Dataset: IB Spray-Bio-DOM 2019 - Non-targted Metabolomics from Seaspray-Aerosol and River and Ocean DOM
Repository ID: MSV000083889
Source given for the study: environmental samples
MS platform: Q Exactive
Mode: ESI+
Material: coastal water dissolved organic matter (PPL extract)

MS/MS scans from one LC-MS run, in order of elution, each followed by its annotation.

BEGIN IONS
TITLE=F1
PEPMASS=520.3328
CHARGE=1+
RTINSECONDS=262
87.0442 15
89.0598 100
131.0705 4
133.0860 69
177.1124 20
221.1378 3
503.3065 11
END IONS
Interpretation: [M+NH4]+ of undecaethylene glycol (C22H46O12); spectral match. OCCOCCOCCOCCOCCOCCOCCOCCOCCOCCOCCO.
Annotated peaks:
  87.0442 C4H7O2+
  89.0598 C4H9O2+ (piece *CCOCCO)
  131.0705 C6H11O3+
  177.1124 C8H17O4+ (piece *CCOCCOCCOCCO)
  221.1378 C10H21O5+ (piece *CCOCCOCCOCCOCCO)
  503.3065 C22H47O12+ (NH3 lost)

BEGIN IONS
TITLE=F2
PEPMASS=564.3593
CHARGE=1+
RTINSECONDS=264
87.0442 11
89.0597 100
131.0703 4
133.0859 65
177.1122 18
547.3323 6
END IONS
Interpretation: Level 2: dodecaethylene glycol | C24H50O13 | [M+NH4]+ | OCCOCCOCCOCCOCCOCCOCCOCCOCCOCCOCCOCCO. Belongs to Organooxygen compounds.
Annotated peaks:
  87.0442 C4H7O2+
  89.0597 C4H9O2+ (piece *CCOCCO)
  131.0703 C6H11O3+
  177.1122 C8H17O4+ (piece *CCOCCOCCOCCO)
  547.3323 C24H51O13+ (NH3 lost)

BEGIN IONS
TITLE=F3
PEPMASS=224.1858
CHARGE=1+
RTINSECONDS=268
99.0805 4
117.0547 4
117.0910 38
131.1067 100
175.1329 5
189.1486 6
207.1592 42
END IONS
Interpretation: Likely formula C10H22O4 ([M+NH4]+, ion C10H26NO4+). (p = 0.99).
Annotated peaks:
  99.0805 C6H11O+
  117.0547 C5H9O3+
  117.0910 C6H13O2+
  131.1067 C7H15O2+ (C3H11NO2 lost)
  175.1329 C9H19O3+ (CH7NO lost)
  189.1486 C10H21O3+ (H2O + NH3 lost)
  207.1592 C10H23O4+ (NH3 lost)
Possible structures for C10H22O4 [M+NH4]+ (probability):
  COCC(C)OCC(C)OCC(C)O (0.08)
  3-[3-(3-methoxypropoxy)propoxy]propan-1-ol, COCCCOCCCOCCCO (0.07)
  1-[1-(2-methoxypropoxy)propan-2-yloxy]propan-2-ol, COC(C)COCC(C)OCC(C)O (0.07)
  1-[2-(2-methoxypropoxy)propoxy]propan-2-ol, COC(C)COC(C)COCC(C)O (0.03)
  something else (0.75)

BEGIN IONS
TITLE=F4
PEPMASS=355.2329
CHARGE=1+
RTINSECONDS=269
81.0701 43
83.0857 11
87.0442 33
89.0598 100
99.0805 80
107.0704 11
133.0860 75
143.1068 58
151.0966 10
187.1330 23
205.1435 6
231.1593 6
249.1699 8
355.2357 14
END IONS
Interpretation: Likely formula C16H34O8 ([M+H]+, ion C16H35O8+). Likely class: Organooxygen compounds. (p = 0.99).
Annotated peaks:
  81.0701 C6H9+
  83.0857 C6H11+
  87.0442 C4H7O2+
  89.0598 C4H9O2+
  99.0805 C6H11O+
  107.0704 C4H11O3+
  143.1068 C8H15O2+
  151.0966 C6H15O4+
  187.1330 C10H19O3+
  205.1435 C10H21O4+
  249.1699 C12H25O5+
  355.2357 C16H35O8+ (precursor)
Possible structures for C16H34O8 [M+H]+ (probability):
  CCC(CO)(COCCOCCO)COCCOCCOCCO (in silico) (0.15)
  something else (0.85)

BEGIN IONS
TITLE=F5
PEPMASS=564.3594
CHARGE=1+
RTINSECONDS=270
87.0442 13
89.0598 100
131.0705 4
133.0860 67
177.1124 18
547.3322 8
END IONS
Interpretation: dodecaethylene glycol, C24H50O13, [M+NH4]+, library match (level 2). SMILES OCCOCCOCCOCCOCCOCCOCCOCCOCCOCCOCCOCCO. Compound class: Organic oxygen compounds > Organooxygen compounds.
Annotated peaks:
  87.0442 C4H7O2+
  89.0598 C4H9O2+ (piece *CCOCCO)
  131.0705 C6H11O3+
  177.1124 C8H17O4+ (piece *CCOCCOCCOCCO)
  547.3322 C24H51O13+ (NH3 lost)

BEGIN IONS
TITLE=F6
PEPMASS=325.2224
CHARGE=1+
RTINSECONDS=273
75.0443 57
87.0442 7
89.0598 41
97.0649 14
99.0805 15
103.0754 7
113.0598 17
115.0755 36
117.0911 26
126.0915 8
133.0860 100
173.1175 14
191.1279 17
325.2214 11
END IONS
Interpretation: Likely formula C15H32O7 ([M+H]+, ion C15H33O7+). (p = 0.95).
Annotated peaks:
  75.0443 C3H7O2+
  87.0442 C4H7O2+
  89.0598 C4H9O2+
  97.0649 C6H9O+
  99.0805 C6H11O+
  103.0754 C5H11O2+
  113.0598 C6H9O2+
  115.0755 C6H11O2+
  117.0911 C6H13O2+
  173.1175 C9H17O3+
  191.1279 C9H19O4+
  325.2214 C15H33O7+ (precursor)

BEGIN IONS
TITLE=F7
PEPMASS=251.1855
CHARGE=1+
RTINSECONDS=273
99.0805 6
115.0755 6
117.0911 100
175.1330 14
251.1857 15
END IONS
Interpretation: Ion formula C12H27O5+; adduct and structure open. Likely class: Organooxygen compounds. (p = 1.00).
Annotated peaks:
  99.0805 C6H11O+
  115.0755 C6H11O2+
  117.0911 C6H13O2+
  175.1330 C9H19O3+ (C3H8O2 lost)
  251.1857 C12H27O5+ (precursor)

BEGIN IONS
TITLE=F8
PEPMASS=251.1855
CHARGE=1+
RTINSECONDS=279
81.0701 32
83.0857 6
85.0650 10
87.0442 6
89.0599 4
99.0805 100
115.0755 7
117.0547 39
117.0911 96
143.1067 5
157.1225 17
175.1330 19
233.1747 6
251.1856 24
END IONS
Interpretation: Ion formula C12H27O5+; adduct and structure open. (p = 0.99).
Annotated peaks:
  81.0701 C6H9+
  83.0857 C6H11+
  85.0650 C5H9O+
  87.0442 C4H7O2+
  89.0599 C4H9O2+
  99.0805 C6H11O+
  115.0755 C6H11O2+
  117.0547 C5H9O3+
  117.0911 C6H13O2+
  157.1225 C9H17O2+ (C3H10O3 lost)
  175.1330 C9H19O3+ (C3H8O2 lost)
  233.1747 C12H25O4+ (H2O lost)
  251.1856 C12H27O5+ (precursor)

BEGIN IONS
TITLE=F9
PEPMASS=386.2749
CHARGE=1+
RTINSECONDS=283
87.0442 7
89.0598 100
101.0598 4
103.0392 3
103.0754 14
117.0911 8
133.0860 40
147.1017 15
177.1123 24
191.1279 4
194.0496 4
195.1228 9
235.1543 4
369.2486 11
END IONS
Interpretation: Likely formula C17H36O8 ([M+NH4]+, ion C17H40NO8+). Likely class: Organooxygen compounds. (p = 0.94).
Annotated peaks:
  87.0442 C4H7O2+
  89.0598 C4H9O2+
  101.0598 C5H9O2+
  103.0754 C5H11O2+
  117.0911 C6H13O2+
  147.1017 C7H15O3+
  177.1123 C8H17O4+
  195.1228 C8H19O5+
  369.2486 C17H37O8+ (NH3 lost)

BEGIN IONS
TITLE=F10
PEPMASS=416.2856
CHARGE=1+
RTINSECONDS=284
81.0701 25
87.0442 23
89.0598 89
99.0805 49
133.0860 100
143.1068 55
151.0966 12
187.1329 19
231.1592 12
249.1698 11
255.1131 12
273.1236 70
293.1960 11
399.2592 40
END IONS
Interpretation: Likely formula C18H38O9 ([M+NH4]+, ion C18H42NO9+). (p = 0.97).
Annotated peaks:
  81.0701 C6H9+
  87.0442 C4H7O2+
  89.0598 C4H9O2+
  99.0805 C6H11O+
  143.1068 C8H15O2+
  151.0966 C6H15O4+
  187.1329 C10H19O3+
  399.2592 C18H39O9+ (NH3 lost)

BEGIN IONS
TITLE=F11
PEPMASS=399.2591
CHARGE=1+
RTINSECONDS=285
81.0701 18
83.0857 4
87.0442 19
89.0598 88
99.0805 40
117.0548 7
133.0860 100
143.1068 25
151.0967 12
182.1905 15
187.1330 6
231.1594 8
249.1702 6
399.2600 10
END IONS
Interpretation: Ion formula C18H39O9+; adduct and structure open. Likely class: Organooxygen compounds. (p = 1.00).
Annotated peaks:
  81.0701 C6H9+
  83.0857 C6H11+
  87.0442 C4H7O2+
  89.0598 C4H9O2+
  99.0805 C6H11O+
  117.0548 C5H9O3+
  143.1068 C8H15O2+
  151.0967 C6H15O4+
  187.1330 C10H19O3+
  249.1702 C12H25O5+
  399.2600 C18H39O9+ (precursor)

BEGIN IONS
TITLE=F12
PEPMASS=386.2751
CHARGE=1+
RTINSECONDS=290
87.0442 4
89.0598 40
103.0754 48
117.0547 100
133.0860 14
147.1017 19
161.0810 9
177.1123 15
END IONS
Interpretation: Likely formula C17H36O8 ([M+NH4]+, ion C17H40NO8+). Likely class: Organooxygen compounds. (p = 0.91).
Annotated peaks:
  87.0442 C4H7O2+
  89.0598 C4H9O2+
  103.0754 C5H11O2+
  117.0547 C5H9O3+
  147.1017 C7H15O3+
  161.0810 C7H13O4+
  177.1123 C8H17O4+

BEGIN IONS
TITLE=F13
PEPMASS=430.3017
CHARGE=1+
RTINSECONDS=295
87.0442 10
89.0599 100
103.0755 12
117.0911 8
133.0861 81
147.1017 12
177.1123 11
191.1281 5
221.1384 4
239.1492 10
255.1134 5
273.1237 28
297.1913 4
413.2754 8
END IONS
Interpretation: Likely formula C19H40O9 ([M+NH4]+, ion C19H44NO9+). Likely class: Organooxygen compounds. (p = 0.96).
Annotated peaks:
  87.0442 C4H7O2+
  89.0599 C4H9O2+
  103.0755 C5H11O2+
  117.0911 C6H13O2+
  147.1017 C7H15O3+
  177.1123 C8H17O4+
  191.1281 C9H19O4+
  239.1492 C10H23O6+
  297.1913 C13H29O7+
  413.2754 C19H41O9+ (NH3 lost)

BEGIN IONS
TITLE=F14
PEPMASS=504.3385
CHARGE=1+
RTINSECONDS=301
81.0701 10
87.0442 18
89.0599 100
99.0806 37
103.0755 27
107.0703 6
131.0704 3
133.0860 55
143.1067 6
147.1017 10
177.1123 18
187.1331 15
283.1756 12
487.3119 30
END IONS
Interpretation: Likely formula C22H46O11 ([M+NH4]+, ion C22H50NO11+). Likely class: Organooxygen compounds. (p = 0.98).
Annotated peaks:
  81.0701 C6H9+
  87.0442 C4H7O2+
  89.0599 C4H9O2+
  99.0806 C6H11O+
  103.0755 C5H11O2+
  107.0703 C4H11O3+
  143.1067 C8H15O2+
  147.1017 C7H15O3+
  177.1123 C8H17O4+
  187.1331 C10H19O3+
  283.1756 C12H27O7+
  487.3119 C22H47O11+ (NH3 lost)

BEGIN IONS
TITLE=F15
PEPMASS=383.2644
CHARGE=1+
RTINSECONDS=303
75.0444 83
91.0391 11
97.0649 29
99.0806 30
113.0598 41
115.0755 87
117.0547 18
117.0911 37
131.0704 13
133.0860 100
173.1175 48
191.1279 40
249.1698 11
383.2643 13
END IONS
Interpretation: Likely formula C18H38O8 ([M+H]+, ion C18H39O8+). Likely class: Organooxygen compounds. (p = 0.94).
Annotated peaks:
  75.0444 C3H7O2+
  91.0391 C3H7O3+
  97.0649 C6H9O+
  99.0806 C6H11O+
  113.0598 C6H9O2+
  115.0755 C6H11O2+
  117.0547 C5H9O3+
  117.0911 C6H13O2+
  131.0704 C6H11O3+
  173.1175 C9H17O3+
  191.1279 C9H19O4+
  249.1698 C12H25O5+
  383.2643 C18H39O8+ (precursor)

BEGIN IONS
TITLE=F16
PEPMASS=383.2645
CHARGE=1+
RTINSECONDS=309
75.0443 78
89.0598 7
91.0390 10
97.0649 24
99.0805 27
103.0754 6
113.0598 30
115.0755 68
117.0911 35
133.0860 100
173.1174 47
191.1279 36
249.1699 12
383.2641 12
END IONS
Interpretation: Likely formula C18H38O8 ([M+H]+, ion C18H39O8+). Likely class: Organooxygen compounds. (p = 0.95).
Annotated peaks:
  75.0443 C3H7O2+
  89.0598 C4H9O2+
  91.0390 C3H7O3+
  97.0649 C6H9O+
  99.0805 C6H11O+
  103.0754 C5H11O2+
  113.0598 C6H9O2+
  115.0755 C6H11O2+
  117.0911 C6H13O2+
  173.1174 C9H17O3+
  191.1279 C9H19O4+
  249.1699 C12H25O5+
  383.2641 C18H39O8+ (precursor)

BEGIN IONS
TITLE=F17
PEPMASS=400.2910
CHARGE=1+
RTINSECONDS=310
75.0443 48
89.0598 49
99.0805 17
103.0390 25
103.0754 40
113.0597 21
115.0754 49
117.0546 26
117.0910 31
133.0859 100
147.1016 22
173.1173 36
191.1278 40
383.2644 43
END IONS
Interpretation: Likely formula C18H38O8 ([M+NH4]+, ion C18H42NO8+). (p = 0.95).
Annotated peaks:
  75.0443 C3H7O2+
  89.0598 C4H9O2+
  99.0805 C6H11O+
  103.0390 C4H7O3+
  103.0754 C5H11O2+
  113.0597 C6H9O2+
  115.0754 C6H11O2+
  117.0546 C5H9O3+
  117.0910 C6H13O2+
  147.1016 C7H15O3+
  173.1173 C9H17O3+
  191.1278 C9H19O4+
  383.2644 C18H39O8+ (NH3 lost)

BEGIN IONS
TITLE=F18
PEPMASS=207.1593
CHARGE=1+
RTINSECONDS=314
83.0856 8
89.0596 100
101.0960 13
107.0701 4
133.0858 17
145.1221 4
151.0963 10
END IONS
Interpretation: Ion formula C10H23O4+; adduct and structure open. (p = 1.00).
Annotated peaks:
  83.0856 C6H11+
  89.0596 C4H9O2+
  101.0960 C6H13O+
  151.0963 C6H15O4+ (C4H8 lost)

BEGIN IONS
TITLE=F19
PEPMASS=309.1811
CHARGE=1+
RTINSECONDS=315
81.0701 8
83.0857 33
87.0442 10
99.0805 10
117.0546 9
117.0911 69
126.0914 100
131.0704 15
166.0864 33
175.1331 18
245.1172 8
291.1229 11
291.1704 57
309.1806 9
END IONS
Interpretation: Ion formula C16H25N2O4+; adduct and structure open. (p = 0.95).
Annotated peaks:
  81.0701 C6H9+
  83.0857 C6H11+
  87.0442 C4H7O2+
  99.0805 C6H11O+
  117.0546 C5H9O3+
  117.0911 C6H13O2+
  126.0914 C7H12NO+
  131.0704 C6H11O3+
  166.0864 C9H12NO2+
  175.1331 C9H19O3+
  245.1172 C15H17O3+ (CH8N2O lost)
  291.1704 C16H23N2O3+ (H2O lost)
  309.1806 C16H25N2O4+ (precursor)

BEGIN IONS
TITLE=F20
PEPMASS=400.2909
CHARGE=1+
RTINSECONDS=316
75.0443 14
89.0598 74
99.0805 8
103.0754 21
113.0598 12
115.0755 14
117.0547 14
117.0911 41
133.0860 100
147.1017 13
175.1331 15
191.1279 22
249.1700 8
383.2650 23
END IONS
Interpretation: Likely formula C18H38O8 ([M+NH4]+, ion C18H42NO8+). (p = 0.94).
Annotated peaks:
  75.0443 C3H7O2+
  89.0598 C4H9O2+
  99.0805 C6H11O+
  103.0754 C5H11O2+
  113.0598 C6H9O2+
  115.0755 C6H11O2+
  117.0547 C5H9O3+
  117.0911 C6H13O2+
  147.1017 C7H15O3+
  175.1331 C9H19O3+
  191.1279 C9H19O4+
  383.2650 C18H39O8+ (NH3 lost)

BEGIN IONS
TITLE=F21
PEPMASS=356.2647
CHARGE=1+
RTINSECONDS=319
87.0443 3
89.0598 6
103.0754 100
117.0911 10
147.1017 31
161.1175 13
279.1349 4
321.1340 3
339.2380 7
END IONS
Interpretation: Likely formula C16H34O7 ([M+NH4]+, ion C16H38NO7+). Likely class: Organooxygen compounds. (p = 0.98).
Annotated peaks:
  89.0598 C4H9O2+
  103.0754 C5H11O2+
  117.0911 C6H13O2+
  147.1017 C7H15O3+
  161.1175 C8H17O3+
  339.2380 C16H35O7+ (NH3 lost)

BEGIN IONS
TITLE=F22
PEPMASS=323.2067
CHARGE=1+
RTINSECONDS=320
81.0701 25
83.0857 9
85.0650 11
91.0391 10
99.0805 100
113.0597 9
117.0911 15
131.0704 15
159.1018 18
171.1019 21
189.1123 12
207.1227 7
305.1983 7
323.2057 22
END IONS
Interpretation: Likely formula C15H30O7 ([M+H]+, ion C15H31O7+). (p = 0.83).
Annotated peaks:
  81.0701 C6H9+
  83.0857 C6H11+
  85.0650 C5H9O+
  91.0391 C3H7O3+
  99.0805 C6H11O+
  113.0597 C6H9O2+
  117.0911 C6H13O2+
  131.0704 C6H11O3+
  159.1018 C8H15O3+
  171.1019 C9H15O3+
  189.1123 C9H17O4+
  207.1227 C9H19O5+
  323.2057 C15H31O7+ (precursor)

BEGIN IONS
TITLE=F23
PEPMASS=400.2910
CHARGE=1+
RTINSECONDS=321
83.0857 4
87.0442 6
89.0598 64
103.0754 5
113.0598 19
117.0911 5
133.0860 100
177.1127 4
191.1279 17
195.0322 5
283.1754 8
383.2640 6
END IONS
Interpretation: Likely formula C18H38O8 ([M+NH4]+, ion C18H42NO8+). (p = 0.91).
Annotated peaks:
  87.0442 C4H7O2+
  89.0598 C4H9O2+
  103.0754 C5H11O2+
  113.0598 C6H9O2+
  117.0911 C6H13O2+
  191.1279 C9H19O4+
  283.1754 C12H27O7+
  383.2640 C18H39O8+ (NH3 lost)

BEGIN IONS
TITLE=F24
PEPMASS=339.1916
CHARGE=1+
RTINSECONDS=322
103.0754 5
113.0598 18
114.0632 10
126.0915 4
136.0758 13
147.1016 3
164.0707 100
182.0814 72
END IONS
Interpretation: Ion C17H27N2O5+; neutral C17H26N2O5, RDBE 6; structure open.
Annotated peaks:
  103.0754 C5H11O2+
  113.0598 C6H9O2+
  136.0758 C8H10NO+
  164.0707 C9H10NO2+
  182.0814 C9H12NO3+

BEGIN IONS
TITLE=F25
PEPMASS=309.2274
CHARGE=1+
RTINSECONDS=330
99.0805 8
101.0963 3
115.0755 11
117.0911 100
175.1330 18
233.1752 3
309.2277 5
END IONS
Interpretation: Ion formula C15H33O6+; adduct and structure open. (p = 1.00).
Annotated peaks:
  99.0805 C6H11O+
  115.0755 C6H11O2+
  117.0911 C6H13O2+
  175.1330 C9H19O3+
  309.2277 C15H33O6+ (precursor)

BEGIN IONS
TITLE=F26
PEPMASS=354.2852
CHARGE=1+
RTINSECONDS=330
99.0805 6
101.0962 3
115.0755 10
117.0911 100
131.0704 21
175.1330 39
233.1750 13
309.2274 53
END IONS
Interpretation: Likely formula C17H36O6 ([M+NH4]+, ion C17H40NO6+). Likely class: Organooxygen compounds. (p = 0.97).
Annotated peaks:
  99.0805 C6H11O+
  115.0755 C6H11O2+
  117.0911 C6H13O2+
  131.0704 C6H11O3+
  175.1330 C9H19O3+
  309.2274 C15H33O6+ (C2H7N lost)
Possible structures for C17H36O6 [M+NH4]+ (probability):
  CCOCC(C)OCC(C)OCC(C)OCC(C)OCC(C)O (0.43)
  CCOC(C)COC(C)COC(C)COC(C)COC(C)CO (0.11)
  CCOCCCOCCCOCCCOCCCOCCCO (in silico) (0.03)
  something else (0.43)

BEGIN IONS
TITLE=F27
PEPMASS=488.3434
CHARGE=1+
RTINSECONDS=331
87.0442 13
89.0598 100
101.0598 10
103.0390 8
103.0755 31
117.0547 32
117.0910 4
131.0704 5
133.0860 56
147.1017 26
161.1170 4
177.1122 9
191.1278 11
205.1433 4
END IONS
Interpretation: Likely formula C22H46O10 ([M+NH4]+, ion C22H50NO10+). (p = 0.99).
Annotated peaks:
  87.0442 C4H7O2+
  89.0598 C4H9O2+
  101.0598 C5H9O2+
  103.0390 C4H7O3+
  103.0755 C5H11O2+
  117.0547 C5H9O3+
  131.0704 C6H11O3+
  147.1017 C7H15O3+
  161.1170 C8H17O3+
  177.1122 C8H17O4+
  191.1278 C9H19O4+
  205.1433 C10H21O4+

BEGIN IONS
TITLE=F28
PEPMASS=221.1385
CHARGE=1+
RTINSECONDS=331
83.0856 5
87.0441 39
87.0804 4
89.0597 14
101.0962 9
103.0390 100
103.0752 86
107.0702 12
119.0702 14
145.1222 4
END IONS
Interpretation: Ion formula C10H21O5+; adduct and structure open. (p = 0.99).
Annotated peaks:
  83.0856 C6H11+
  87.0441 C4H7O2+
  87.0804 C5H11O+
  89.0597 C4H9O2+
  101.0962 C6H13O+
  103.0390 C4H7O3+
  103.0752 C5H11O2+
  107.0702 C4H11O3+
  119.0702 C5H11O3+

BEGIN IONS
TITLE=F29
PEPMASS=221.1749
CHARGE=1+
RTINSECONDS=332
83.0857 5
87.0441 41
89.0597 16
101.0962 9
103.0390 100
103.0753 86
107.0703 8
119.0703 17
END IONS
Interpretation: Likely formula C11H24O4 ([M+H]+, ion C11H25O4+). Likely class: Organooxygen compounds. (p = 0.99).
Annotated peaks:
  83.0857 C6H11+
  87.0441 C4H7O2+
  89.0597 C4H9O2+
  101.0962 C6H13O+
  103.0390 C4H7O3+
  103.0753 C5H11O2+
  107.0703 C4H11O3+
  119.0703 C5H11O3+

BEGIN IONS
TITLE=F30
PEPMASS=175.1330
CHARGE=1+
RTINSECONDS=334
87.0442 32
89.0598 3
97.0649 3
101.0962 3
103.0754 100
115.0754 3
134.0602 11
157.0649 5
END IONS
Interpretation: Ion formula C9H19O3+; adduct and structure open. (p = 0.99).
Annotated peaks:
  87.0442 C4H7O2+ (C5H12O lost)
  103.0754 C5H11O2+ (C4H8O lost)

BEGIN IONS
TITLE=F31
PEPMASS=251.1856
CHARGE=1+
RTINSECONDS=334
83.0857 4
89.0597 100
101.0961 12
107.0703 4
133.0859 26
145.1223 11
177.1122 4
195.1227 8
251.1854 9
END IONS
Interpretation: Putatively Tetraethyleneglycol monobutyl ether (C12H26O5, [M+H]+): CCCCOCCOCCOCCOCCO.
Annotated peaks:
  83.0857 C6H11+
  89.0597 C4H9O2+ (piece *CCOCCO)
  101.0961 C6H13O+ (piece *CCOCCCC)
  107.0703 C4H11O3+ (piece *OCCOCCO)
  145.1223 C8H17O2+ (piece *CCOCCOCCCC)
  177.1122 C8H17O4+ (piece *CCOCCOCCOCCO)
  195.1227 C8H19O5+ (piece *OCCOCCOCCOCCO)
  251.1854 C12H27O5+ (precursor)

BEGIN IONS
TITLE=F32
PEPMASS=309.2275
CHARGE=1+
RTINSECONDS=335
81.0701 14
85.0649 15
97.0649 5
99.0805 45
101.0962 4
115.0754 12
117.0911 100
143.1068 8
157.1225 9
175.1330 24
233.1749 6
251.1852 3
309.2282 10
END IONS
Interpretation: Ion formula C15H33O6+; adduct and structure open. Likely class: Organooxygen compounds. (p = 1.00).
Annotated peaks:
  81.0701 C6H9+
  85.0649 C5H9O+
  97.0649 C6H9O+
  99.0805 C6H11O+
  101.0962 C6H13O+
  115.0754 C6H11O2+
  117.0911 C6H13O2+
  143.1068 C8H15O2+
  157.1225 C9H17O2+
  175.1330 C9H19O3+
  233.1749 C12H25O4+ (C3H8O2 lost)
  309.2282 C15H33O6+ (precursor)

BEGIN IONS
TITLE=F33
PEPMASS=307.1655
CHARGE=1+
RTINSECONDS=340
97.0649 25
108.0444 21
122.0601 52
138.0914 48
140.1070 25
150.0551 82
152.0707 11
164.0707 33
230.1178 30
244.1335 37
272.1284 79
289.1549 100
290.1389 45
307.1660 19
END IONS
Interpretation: Ion formula C16H23N2O4+; adduct and structure open. (p = 0.98).
Annotated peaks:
  97.0649 C6H9O+
  108.0444 C6H6NO+
  122.0601 C7H8NO+
  138.0914 C8H12NO+
  140.1070 C8H14NO+
  150.0551 C8H8NO2+
  152.0707 C8H10NO2+
  164.0707 C9H10NO2+
  230.1178 C14H16NO2+ (C2H7NO2 lost)
  244.1335 C15H18NO2+ (CH5NO2 lost)
  272.1284 C16H18NO3+ (H2O + NH3 lost)
  289.1549 C16H21N2O3+ (H2O lost)
  290.1389 C16H20NO4+ (NH3 lost)
  307.1660 C16H23N2O4+ (precursor)
